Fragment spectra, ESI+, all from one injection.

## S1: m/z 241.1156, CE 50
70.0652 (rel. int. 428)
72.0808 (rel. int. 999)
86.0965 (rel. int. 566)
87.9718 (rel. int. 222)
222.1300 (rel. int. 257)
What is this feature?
The ion is C9H18N2NaO4+. This ion alone may not settle the call. Estimated probability 0.93. Observed at 8.2 min.
Peaks: 70.0652 C4H8N+ (loss of C5H10NNaO4); 72.0808 C4H10N+ (loss of C5H8NNaO4); 86.0965 C5H12N+ (loss of C4H6NNaO4)

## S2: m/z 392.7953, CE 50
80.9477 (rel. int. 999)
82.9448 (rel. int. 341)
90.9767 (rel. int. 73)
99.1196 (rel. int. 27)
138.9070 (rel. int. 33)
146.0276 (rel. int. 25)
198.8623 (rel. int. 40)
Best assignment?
Not annotated. Observed at 8.4 min.

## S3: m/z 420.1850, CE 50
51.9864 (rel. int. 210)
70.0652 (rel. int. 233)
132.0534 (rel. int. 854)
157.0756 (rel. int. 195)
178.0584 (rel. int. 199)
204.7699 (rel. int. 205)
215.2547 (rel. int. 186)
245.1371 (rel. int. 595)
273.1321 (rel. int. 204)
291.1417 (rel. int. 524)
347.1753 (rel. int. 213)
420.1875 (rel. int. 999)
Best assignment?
Likely formula C17H27N5O6 ([M+Na]+, ion C17H27N5NaO6+). Estimated probability 0.93. Observed at 10.3 min.
Peaks: 70.0652 C4H8N+; 132.0534 C5H7N3Na+; 157.0756 C10H9N2+; 178.0584 C6H9N3NaO2+; 245.1371 C11H18N4NaO+ (loss of C6H9NO5); 291.1417 C12H20N4NaO3+ (loss of C5H7NO3); 420.1875 C17H27N5NaO6+ (precursor)

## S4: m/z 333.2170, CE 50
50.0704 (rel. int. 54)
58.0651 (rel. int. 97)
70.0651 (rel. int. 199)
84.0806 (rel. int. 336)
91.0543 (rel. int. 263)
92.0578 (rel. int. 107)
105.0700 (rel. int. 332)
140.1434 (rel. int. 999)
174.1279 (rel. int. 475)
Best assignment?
Likely formula C19H28N2O3 ([M+H]+, ion C19H29N2O3+). Class: Carboxylic acids and derivatives. Estimated probability 0.78. Observed at 8.1 min.
Peaks: 58.0651 C3H8N+; 70.0651 C4H8N+; 84.0806 C5H10N+; 91.0543 C7H7+; 105.0700 C8H9+; 140.1434 C9H18N+ (loss of C10H11NO3); 174.1279 C12H16N+ (loss of C7H13NO3)
Candidates for C19H28N2O3 [M+H]+, with the chance of each: CCCCCN1CCCC1C(=O)NC(Cc1ccccc1)C(=O)O 0.10; other 0.90

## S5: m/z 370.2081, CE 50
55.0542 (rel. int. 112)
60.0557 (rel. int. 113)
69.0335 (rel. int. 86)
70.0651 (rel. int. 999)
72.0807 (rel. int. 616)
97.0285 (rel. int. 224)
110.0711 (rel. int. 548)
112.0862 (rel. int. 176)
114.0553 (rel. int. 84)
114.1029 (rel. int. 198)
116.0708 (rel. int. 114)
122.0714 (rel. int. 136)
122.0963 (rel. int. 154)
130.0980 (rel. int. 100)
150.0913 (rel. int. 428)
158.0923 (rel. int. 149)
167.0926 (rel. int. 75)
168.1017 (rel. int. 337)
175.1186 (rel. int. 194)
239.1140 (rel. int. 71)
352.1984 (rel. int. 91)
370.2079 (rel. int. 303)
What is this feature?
Tentative composition C16H28N5O5+. Estimated probability 0.61. Observed at 8.8 min.
Peaks: 55.0542 C4H7+; 69.0335 C4H5O+; 70.0651 C4H8N+; 72.0807 C4H10N+; 97.0285 C5H5O2+; 110.0711 C5H8N3+; 112.0862 C5H10N3+; 114.0553 C5H8NO2+; 114.1029 C5H12N3+; 116.0708 C5H10NO2+; 122.0714 C6H8N3+; 122.0963 C8H12N+; 130.0980 C5H12N3O+; 150.0913 C9H12NO+; 158.0923 C6H12N3O2+; 167.0926 C7H11N4O+; 168.1017 C9H14NO2+; 175.1186 C6H15N4O2+ (loss of C10H13NO3); 239.1140 C10H15N4O3+ (loss of C6H13NO2); 352.1984 C16H26N5O4+ (loss of H2O); 370.2079 C16H28N5O5+ (precursor)

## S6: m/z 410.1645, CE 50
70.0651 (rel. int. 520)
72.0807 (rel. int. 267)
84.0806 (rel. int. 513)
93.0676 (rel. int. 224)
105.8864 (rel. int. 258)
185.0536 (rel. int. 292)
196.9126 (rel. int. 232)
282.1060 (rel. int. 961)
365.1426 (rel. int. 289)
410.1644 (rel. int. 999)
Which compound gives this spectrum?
Likely formula C15H25N5O7 ([M+Na]+, ion C15H25N5NaO7+). Estimated probability 0.90. Observed at 11.4 min.
Peaks: 70.0651 C4H8N+; 72.0807 C4H10N+; 84.0806 C5H10N+; 185.0536 C5H10N2NaO4+; 282.1060 C10H17N3NaO5+ (loss of C5H8N2O2); 365.1426 C14H22N4NaO6+ (loss of CH3NO); 410.1644 C15H25N5NaO7+ (precursor)

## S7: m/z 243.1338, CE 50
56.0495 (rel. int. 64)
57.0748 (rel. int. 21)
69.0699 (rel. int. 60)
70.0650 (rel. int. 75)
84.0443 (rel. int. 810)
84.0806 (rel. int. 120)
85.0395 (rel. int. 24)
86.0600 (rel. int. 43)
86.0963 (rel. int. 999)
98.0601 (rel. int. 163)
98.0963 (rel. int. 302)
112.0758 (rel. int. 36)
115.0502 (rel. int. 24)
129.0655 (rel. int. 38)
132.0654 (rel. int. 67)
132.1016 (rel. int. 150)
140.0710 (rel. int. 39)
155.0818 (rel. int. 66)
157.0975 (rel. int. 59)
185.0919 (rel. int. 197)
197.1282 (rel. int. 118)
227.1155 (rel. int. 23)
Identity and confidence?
Unknown. Observed at 8.8 min.

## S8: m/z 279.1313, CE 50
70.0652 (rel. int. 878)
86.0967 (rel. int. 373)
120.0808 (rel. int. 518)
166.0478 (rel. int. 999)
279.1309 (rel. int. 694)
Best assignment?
The ion is C12H20N2NaO4+. This ion alone may not settle the call. Estimated probability 0.98. Observed at 8.3 min.
Peaks: 70.0652 C4H8N+; 86.0967 C5H12N+ (loss of C7H8NNaO4); 120.0808 C8H10N+ (loss of C4H10NNaO4); 166.0478 C6H9NNaO3+ (loss of C6H11NO); 279.1309 C12H20N2NaO4+ (precursor)

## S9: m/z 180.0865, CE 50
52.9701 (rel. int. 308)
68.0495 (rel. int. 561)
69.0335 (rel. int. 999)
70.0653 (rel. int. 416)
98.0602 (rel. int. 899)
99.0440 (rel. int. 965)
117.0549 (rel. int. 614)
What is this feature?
The ion is C6H14NO5+. Class: Carboxylic acids and derivatives. Estimated probability 1.00. Observed at 11.2 min.
Peaks: 68.0495 C4H6N+ (loss of C2H8O5); 69.0335 C4H5O+ (loss of C2H9NO4); 70.0653 C4H8N+ (loss of C2H6O5); 98.0602 C5H8NO+ (loss of CH6O4); 99.0440 C5H7O2+ (loss of CH7NO3); 117.0549 C5H9O3+ (loss of CH5NO2)

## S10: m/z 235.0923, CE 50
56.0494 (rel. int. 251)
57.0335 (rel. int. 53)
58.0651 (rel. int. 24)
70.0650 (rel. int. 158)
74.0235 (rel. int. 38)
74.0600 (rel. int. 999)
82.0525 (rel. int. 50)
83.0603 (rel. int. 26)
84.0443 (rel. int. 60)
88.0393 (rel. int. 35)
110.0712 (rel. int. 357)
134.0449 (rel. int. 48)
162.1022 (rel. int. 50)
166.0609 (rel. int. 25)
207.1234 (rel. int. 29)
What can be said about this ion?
Likely formula C8H14N2O6 ([M+H]+, ion C8H15N2O6+). Estimated probability 0.99. Observed at 11.8 min.
Peaks: 56.0494 C3H6N+ (loss of C5H9NO6); 57.0335 C3H5O+ (loss of C5H10N2O5); 70.0650 C4H8N+ (loss of C4H7NO6); 74.0600 C3H8NO+ (loss of C5H7NO5); 84.0443 C4H6NO+ (loss of C4H9NO5); 134.0449 C4H8NO4+ (loss of C4H7NO2)
Candidates for C8H14N2O6 [M+H]+, with the chance of each: Thr-Asp, CC(O)C(N)C(=O)NC(CC(=O)O)C(=O)O 0.43; other 0.57

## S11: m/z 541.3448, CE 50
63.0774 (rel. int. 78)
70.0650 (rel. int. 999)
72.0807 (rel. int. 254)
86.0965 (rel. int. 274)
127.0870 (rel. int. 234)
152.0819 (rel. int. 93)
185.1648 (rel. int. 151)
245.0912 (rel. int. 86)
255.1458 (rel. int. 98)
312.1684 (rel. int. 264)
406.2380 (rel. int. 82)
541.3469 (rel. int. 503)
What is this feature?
Likely formula C24H44N8O6 ([M+H]+, ion C24H45N8O6+). Class: Polypeptides. Estimated probability 0.97. Observed at 9.0 min.
Peaks: 70.0650 C4H8N+; 72.0807 C4H10N+; 86.0965 C5H12N+; 127.0870 C6H11N2O+; 152.0819 C7H10N3O+; 185.1648 C10H21N2O+; 245.0912 C13H13N2O3+; 255.1458 C11H19N4O3+; 312.1684 C15H24N2O5+•; 541.3469 C24H45N8O6+ (precursor)

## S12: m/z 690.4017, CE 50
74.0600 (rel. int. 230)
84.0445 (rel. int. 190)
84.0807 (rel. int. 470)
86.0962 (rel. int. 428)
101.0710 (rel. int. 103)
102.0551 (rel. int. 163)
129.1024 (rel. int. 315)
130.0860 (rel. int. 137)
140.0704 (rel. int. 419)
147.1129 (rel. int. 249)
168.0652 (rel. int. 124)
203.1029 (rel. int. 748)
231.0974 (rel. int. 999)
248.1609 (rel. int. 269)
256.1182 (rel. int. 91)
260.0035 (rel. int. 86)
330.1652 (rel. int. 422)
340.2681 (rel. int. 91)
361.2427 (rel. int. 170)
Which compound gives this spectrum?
The ion is C30H56N7O11+. Class: Carboxylic acids and derivatives. Estimated probability 0.95. Observed at 11.3 min.
Peaks: 74.0600 C3H8NO+; 84.0445 C4H6NO+; 84.0807 C5H10N+; 86.0962 C5H12N+; 101.0710 C4H9N2O+; 102.0551 C4H8NO2+; 129.1024 C6H13N2O+; 130.0860 C6H12NO2+; 140.0704 C7H10NO2+; 147.1129 C6H15N2O2+; 168.0652 C8H10NO3+; 231.0974 C9H15N2O5+; 260.0035 C8H6NO9+; 330.1652 C14H24N3O6+

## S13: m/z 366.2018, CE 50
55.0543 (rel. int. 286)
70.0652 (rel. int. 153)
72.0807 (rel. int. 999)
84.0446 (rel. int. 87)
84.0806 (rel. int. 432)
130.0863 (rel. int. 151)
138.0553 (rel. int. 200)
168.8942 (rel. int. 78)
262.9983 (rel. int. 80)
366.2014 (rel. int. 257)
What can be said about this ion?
Tentative composition C18H28N3O5+. Estimated probability 0.71. Observed at 11.8 min.
Peaks: 55.0543 C4H7+; 70.0652 C4H8N+; 72.0807 C4H10N+; 84.0446 C4H6NO+; 84.0806 C5H10N+; 130.0863 C6H12NO2+; 138.0553 C7H8NO2+; 366.2014 C18H28N3O5+ (precursor)

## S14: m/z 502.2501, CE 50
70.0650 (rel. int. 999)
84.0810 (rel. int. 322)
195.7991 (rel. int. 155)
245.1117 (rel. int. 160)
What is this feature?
The ion is C21H36N5O9+. Class: Polypeptides. Estimated probability 0.99. Observed at 10.4 min.
Peaks: 70.0650 C4H8N+; 84.0810 C5H10N+; 245.1117 C8H15N5O4+•

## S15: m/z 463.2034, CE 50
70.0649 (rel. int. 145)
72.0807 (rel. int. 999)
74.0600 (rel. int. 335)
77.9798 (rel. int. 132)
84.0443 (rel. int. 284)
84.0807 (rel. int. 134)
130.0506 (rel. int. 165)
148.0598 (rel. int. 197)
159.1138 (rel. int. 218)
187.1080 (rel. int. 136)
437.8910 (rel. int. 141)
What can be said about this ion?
Likely formula C18H30N4O10 ([M+H]+, ion C18H31N4O10+). Estimated probability 0.96. Observed at 11.4 min.
Peaks: 70.0649 C4H8N+; 72.0807 C4H10N+; 74.0600 C3H8NO+; 84.0443 C4H6NO+; 84.0807 C5H10N+; 130.0506 C5H8NO3+; 148.0598 C5H10NO4+; 187.1080 C8H15N2O3+

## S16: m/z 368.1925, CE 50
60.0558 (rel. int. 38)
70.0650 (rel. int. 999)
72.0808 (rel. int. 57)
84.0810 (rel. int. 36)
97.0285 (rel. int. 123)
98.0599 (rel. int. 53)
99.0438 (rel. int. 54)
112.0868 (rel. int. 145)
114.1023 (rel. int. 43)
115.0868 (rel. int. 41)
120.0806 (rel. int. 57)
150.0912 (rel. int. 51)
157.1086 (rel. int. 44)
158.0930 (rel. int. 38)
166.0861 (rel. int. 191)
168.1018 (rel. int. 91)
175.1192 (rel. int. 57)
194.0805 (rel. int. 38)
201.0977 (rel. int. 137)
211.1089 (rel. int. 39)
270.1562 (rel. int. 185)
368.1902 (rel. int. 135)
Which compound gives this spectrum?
Likely formula C16H25N5O5 ([M+H]+, ion C16H26N5O5+). Estimated probability 0.85. Observed at 9.6 min.
Peaks: 70.0650 C4H8N+; 72.0808 C4H10N+; 97.0285 C5H5O2+; 98.0599 C5H8NO+; 99.0438 C5H7O2+; 112.0868 C5H10N3+; 114.1023 C5H12N3+; 115.0868 C5H11N2O+; 120.0806 C8H10N+; 150.0912 C9H12NO+; 157.1086 C6H13N4O+; 166.0861 C9H12NO2+; 168.1018 C9H14NO2+; 175.1192 C6H15N4O2+ (loss of C10H11NO3); 201.0977 C7H13N4O3+ (loss of C9H13NO2); 270.1562 C11H20N5O3+ (loss of C5H6O2); 368.1902 C16H26N5O5+ (precursor)

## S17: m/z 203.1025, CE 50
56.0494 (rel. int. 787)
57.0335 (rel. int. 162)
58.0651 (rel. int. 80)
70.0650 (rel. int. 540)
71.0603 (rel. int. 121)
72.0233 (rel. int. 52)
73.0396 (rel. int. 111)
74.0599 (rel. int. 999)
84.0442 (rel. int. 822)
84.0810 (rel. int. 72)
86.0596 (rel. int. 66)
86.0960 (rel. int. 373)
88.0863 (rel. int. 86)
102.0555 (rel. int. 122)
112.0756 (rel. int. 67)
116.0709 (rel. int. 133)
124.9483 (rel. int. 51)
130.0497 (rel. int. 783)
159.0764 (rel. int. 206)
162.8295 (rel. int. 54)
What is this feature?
The ion is C8H15N2O4+. Class: Carboxylic acids and derivatives. Estimated probability 1.00. Observed at 10.6 min.
Peaks: 56.0494 C3H6N+ (loss of C5H9NO4); 57.0335 C3H5O+ (loss of C5H10N2O3); 58.0651 C3H8N+ (loss of C5H7NO4); 70.0650 C4H8N+ (loss of C4H7NO4); 71.0603 C3H7N2+ (loss of C5H8O4); 73.0396 C2H5N2O+ (loss of C6H10O3); 74.0599 C3H8NO+ (loss of C5H7NO3); 84.0442 C4H6NO+ (loss of C4H9NO3); 84.0810 C5H10N+ (loss of C3H5NO4); 86.0596 C4H8NO+ (loss of C4H7NO3); 86.0960 C5H12N+ (loss of C3H3NO4); 102.0555 C4H8NO2+ (loss of C4H7NO2); 112.0756 C6H10NO+ (loss of C2H5NO3); 116.0709 C5H10NO2+ (loss of C3H5NO2); 130.0497 C5H8NO3+ (loss of C3H7NO); 159.0764 C6H11N2O3+ (loss of C2H4O)

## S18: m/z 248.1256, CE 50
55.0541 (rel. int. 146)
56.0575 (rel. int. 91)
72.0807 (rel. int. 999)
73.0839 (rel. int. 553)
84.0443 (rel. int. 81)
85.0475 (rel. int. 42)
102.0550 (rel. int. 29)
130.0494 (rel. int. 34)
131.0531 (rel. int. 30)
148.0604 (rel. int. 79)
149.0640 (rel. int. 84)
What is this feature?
The ion is C12H19NNaO3+. This ion alone may not settle the call. Estimated probability 0.92. Observed at 10.1 min.
Peaks: 55.0541 C4H7+ (loss of C8H12NNaO3); 72.0807 C4H10N+ (loss of C8H9NaO3); 84.0443 C4H6NO+ (loss of C8H13NaO2)

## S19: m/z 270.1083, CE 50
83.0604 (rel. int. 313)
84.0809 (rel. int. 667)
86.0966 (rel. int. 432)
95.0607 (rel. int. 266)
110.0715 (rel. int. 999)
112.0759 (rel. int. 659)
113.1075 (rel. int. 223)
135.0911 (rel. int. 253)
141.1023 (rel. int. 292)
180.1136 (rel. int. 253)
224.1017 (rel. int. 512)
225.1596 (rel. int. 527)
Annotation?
The ion is C11H16N3O5+. Class: Carboxylic acids and derivatives. Estimated probability 0.99. Observed at 11.8 min.
Peaks: 83.0604 C4H7N2+ (loss of C7H9NO5); 84.0809 C5H10N+ (loss of C6H6N2O5); 86.0966 C5H12N+ (loss of C6H4N2O5); 95.0607 C5H7N2+ (loss of C6H9NO5); 110.0715 C5H8N3+ (loss of C6H8O5); 112.0759 C6H10NO+ (loss of C5H6N2O4); 113.1075 C6H13N2+ (loss of C5H3NO5); 135.0911 C8H11N2+ (loss of C3H5NO5); 141.1023 C7H13N2O+ (loss of C4H3NO4); 180.1136 C9H14N3O+ (loss of C2H2O4)

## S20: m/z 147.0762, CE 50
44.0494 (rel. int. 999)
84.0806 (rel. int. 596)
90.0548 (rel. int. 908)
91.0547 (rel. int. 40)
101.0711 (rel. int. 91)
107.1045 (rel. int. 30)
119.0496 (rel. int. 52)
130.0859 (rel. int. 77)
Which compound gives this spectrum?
The ion is C5H11N2O3+. Estimated probability 1.00. Observed at 10.6 min.
Peaks: 44.0494 C2H6N+ (loss of C3H5NO3); 90.0548 C3H8NO2+ (loss of C2H3NO); 101.0711 C4H9N2O+ (loss of CH2O2)

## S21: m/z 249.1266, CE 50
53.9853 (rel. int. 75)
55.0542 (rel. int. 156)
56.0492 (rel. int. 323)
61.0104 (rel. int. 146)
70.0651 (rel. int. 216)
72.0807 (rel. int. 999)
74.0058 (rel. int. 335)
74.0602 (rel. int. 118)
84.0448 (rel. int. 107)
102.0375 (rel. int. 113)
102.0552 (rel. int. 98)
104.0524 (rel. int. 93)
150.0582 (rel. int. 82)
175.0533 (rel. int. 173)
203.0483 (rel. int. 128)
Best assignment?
Likely formula C10H20N2O3S ([M+H]+, ion C10H21N2O3S+). Class: Carboxylic acids and derivatives. Estimated probability 0.93. Observed at 8.1 min.
Peaks: 55.0542 C4H7+ (loss of C6H14N2O3S); 56.0492 C3H6N+ (loss of C7H15NO3S); 61.0104 C2H5S+ (loss of C8H16N2O3); 70.0651 C4H8N+ (loss of C6H13NO3S); 72.0807 C4H10N+ (loss of C6H11NO3S); 74.0058 C2H4NS+ (loss of C8H17NO3); 74.0602 C3H8NO+ (loss of C7H13NO2S); 84.0448 C4H6NO+ (loss of C6H15NO2S); 102.0375 C4H8NS+ (loss of C6H13NO3); 102.0552 C4H8NO2+ (loss of C6H13NOS); 104.0524 C4H10NS+ (loss of C6H11NO3); 150.0582 C5H12NO2S+ (loss of C5H9NO); 175.0533 C6H11N2O2S+ (loss of C4H10O)

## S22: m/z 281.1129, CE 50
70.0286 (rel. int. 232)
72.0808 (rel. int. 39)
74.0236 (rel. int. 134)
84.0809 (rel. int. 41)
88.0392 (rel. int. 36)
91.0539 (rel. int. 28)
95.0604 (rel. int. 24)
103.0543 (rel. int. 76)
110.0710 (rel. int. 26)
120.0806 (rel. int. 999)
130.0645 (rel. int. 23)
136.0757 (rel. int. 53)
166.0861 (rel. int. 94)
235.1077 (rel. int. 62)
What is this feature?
Tentative: Asp-Phe (C13H16N2O5, [M+H]+), NC(CC(=O)O)C(O)=NC(Cc1ccccc1)C(=O)O, or a close isomer. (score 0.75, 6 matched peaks). Observed at 8.9 min.
Peaks: 70.0286 C3H4NO+; 88.0392 C3H6NO2+ (loss of C10H11NO3); 91.0539 C7H7+ (loss of C6H10N2O5); 103.0543 C8H7+ (loss of C5H10N2O5); 120.0806 C8H10N+ (loss of C5H7NO5); 130.0645 C9H8N+ (loss of C4H9NO5)

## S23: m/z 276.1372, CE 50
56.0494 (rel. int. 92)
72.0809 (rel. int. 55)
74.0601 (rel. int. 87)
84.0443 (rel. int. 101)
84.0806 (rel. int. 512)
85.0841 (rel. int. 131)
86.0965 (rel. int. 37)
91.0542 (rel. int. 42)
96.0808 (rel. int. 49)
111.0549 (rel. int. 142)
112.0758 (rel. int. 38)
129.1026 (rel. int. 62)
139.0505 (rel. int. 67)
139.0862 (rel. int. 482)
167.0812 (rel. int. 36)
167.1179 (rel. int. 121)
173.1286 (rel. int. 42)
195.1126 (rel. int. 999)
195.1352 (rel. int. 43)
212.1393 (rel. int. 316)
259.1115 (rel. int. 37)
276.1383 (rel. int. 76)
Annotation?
Best formula C11H21N3O3S as [M+H]+; not identified further. Observed at 8.8 min.
Peaks: 56.0494 C3H6N+; 72.0809 C4H10N+; 74.0601 C3H8NO+; 84.0443 C4H6NO+ (loss of C7H16N2O2S); 84.0806 C5H10N+ (loss of C6H12N2O3S); 91.0542 C7H7+ (loss of C4H15N3O3S); 96.0808 C6H10N+ (loss of C5H12N2O3S); 111.0549 C5H7N2O+ (loss of C6H15NO2S); 129.1026 C6H13N2O+ (loss of C5H9NO2S); 139.0505 C6H7N2O2+ (loss of C5H15NOS); 139.0862 C7H11N2O+ (loss of C4H11NO2S); 167.1179 C9H15N2O+ (loss of C2H7NO2S); 173.1286 C8H17N2O2+ (loss of C3H5NOS); 195.1126 C10H15N2O2+ (loss of CH7NOS); 212.1393 C10H18N3O2+ (loss of CH4OS); 276.1383 C11H22N3O3S+ (precursor)

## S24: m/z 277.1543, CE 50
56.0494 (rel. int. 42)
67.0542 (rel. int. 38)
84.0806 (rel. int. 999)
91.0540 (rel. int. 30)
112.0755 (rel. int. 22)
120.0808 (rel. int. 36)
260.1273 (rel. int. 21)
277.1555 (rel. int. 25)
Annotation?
The ion is C15H21N2O3+. Class: Carboxylic acids and derivatives. Estimated probability 0.99. Observed at 11.0 min.
Peaks: 56.0494 C3H6N+; 84.0806 C5H10N+ (loss of C10H11NO3); 277.1555 C15H21N2O3+ (precursor)

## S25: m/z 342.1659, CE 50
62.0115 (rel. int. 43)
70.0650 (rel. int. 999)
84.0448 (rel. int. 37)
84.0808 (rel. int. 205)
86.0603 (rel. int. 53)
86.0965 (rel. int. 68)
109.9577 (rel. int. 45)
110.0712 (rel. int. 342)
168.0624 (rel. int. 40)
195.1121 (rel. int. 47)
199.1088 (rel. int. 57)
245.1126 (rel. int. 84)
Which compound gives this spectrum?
Likely formula C15H23N3O6 ([M+H]+, ion C15H24N3O6+). Estimated probability 0.98. Observed at 9.7 min.
Peaks: 70.0650 C4H8N+; 84.0808 C5H10N+; 86.0603 C4H8NO+; 86.0965 C5H12N+; 110.0712 C5H8N3+; 195.1121 C10H15N2O2+ (loss of C5H9NO4); 245.1126 C10H17N2O5+ (loss of C5H7NO)

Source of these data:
Sample origin: Escherichia coli
Mass spectrometer: Thermo Orbitrap Exploris 240
Material: culture supernatant
Time: 0 h
Dose: 4x MIC
Strain: clinical isolate
Project: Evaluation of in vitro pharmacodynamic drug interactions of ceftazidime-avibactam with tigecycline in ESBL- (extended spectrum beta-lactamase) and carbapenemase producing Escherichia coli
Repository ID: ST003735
